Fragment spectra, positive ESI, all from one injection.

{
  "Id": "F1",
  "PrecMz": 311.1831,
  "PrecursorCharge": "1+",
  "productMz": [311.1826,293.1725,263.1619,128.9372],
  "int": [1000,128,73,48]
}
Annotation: The ion is C15H28NaO5+. (p = 0.97). Retention time: 2.6 min.
Peak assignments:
311.1826: C15H28NaO5+ (precursor)
293.1725: C15H26NaO4+ (H2O lost)
263.1619: C14H24NaO3+ (CH4O2 lost)

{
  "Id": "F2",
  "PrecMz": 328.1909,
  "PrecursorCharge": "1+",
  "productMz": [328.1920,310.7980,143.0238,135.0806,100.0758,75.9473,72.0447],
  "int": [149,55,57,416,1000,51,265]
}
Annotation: The ion is C20H26NO3+. (p = 0.99). Retention time: 6.1 min.
Peak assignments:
328.1920: C20H26NO3+ (precursor)
135.0806: C9H11O+
100.0758: C5H10NO+
72.0447: C3H6NO+

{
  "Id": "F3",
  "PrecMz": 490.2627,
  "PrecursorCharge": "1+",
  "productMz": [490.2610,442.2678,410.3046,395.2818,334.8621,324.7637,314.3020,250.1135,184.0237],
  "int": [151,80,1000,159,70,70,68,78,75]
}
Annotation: The ion is C27H40NO5S+. Another ion of the same compound would help confirm this. (p = 0.93). Retention time: 3.8 min.
Peak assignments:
490.2610: C27H40NO5S+ (precursor)
410.3046: C27H40NO2+ (SO3 lost)
395.2818: C26H37NO2+•
184.0237: C7H6NO5+

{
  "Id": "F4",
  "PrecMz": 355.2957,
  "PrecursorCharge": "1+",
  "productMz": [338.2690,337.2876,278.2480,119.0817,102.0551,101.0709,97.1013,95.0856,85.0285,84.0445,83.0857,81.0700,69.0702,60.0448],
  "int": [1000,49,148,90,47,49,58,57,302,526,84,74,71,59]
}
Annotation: The ion is C20H39N2O3+. (p = 0.94). Retention time: 6.1 min.
Peak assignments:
338.2690: C20H36NO3+ (NH3 lost)
278.2480: C18H32NO+ (C2H7NO2 lost)
119.0817: C4H11N2O2+
102.0551: C4H8NO2+
101.0709: C4H9N2O+
97.1013: C7H13+
95.0856: C7H11+
85.0285: C4H5O2+
84.0445: C4H6NO+
83.0857: C6H11+
81.0700: C6H9+
69.0702: C5H9+
60.0448: C2H6NO+

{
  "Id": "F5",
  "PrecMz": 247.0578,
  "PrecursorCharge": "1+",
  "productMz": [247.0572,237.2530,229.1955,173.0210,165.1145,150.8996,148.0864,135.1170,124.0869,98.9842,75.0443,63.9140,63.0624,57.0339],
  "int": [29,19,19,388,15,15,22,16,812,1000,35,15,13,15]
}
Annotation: The ion is C6H16O8P+. Another ion of the same compound would help confirm this. (p = 0.94). Retention time: 6.1 min.
Peak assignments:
247.0572: C6H16O8P+ (precursor)
173.0210: C3H10O6P+ (C3H6O2 lost)
98.9842: H4O4P+

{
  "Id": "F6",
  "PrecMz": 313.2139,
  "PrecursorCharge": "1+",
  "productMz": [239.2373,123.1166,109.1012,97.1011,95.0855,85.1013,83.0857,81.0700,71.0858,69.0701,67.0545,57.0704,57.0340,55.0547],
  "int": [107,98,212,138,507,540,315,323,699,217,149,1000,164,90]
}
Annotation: The ion is C19H30NaO2+. Another ion of the same compound would help confirm this. (p = 0.98). Retention time: 6.2 min.
Peak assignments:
123.1166: C9H15+
109.1012: C8H13+
97.1011: C7H13+
95.0855: C7H11+
85.1013: C6H13+
83.0857: C6H11+
81.0700: C6H9+
71.0858: C5H11+
69.0701: C5H9+
67.0545: C5H7+
57.0704: C4H9+
57.0340: C3H5O+
55.0547: C4H7+

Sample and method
Source given for the study: environmental samples
Acquired on: Q Exactive
Sample: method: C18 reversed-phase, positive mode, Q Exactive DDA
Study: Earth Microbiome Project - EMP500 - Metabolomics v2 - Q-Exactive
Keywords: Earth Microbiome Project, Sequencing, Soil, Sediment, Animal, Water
